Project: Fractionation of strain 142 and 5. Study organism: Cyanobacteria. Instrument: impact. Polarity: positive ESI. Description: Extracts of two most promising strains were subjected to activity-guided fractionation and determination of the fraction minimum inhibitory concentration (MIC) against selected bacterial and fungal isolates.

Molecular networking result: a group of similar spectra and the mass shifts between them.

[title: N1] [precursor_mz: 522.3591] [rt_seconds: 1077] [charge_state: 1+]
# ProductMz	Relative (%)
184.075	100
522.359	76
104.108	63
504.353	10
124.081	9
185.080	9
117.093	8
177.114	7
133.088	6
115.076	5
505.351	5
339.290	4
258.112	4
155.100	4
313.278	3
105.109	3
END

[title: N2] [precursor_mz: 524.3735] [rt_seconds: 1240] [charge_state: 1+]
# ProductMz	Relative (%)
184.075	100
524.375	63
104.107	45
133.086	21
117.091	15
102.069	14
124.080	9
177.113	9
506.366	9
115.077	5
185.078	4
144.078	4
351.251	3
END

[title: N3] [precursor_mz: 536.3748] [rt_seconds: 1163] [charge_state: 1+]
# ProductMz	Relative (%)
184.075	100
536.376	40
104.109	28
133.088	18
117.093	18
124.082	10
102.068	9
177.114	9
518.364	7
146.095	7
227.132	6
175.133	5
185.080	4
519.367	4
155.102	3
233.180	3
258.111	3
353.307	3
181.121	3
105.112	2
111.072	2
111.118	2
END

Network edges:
N2 vs N1: delta m/z 2.014, +H2
N3 vs N2: delta m/z 12.001, +C

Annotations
N2: LPC 18:0, C26H54NO7P, [M+H]+; lysophosphatidylcholine by its class-specific fragments. Branching and the place of the chain on the backbone are not determined.
N1: Level 3: LPC 18:1 | C26H52NO7P | [M+H]+.
N3: Fragments are those of a lysophosphatidylcholine. Mass fits LPC 19:1, C27H54NO7P, as [M+H]+.
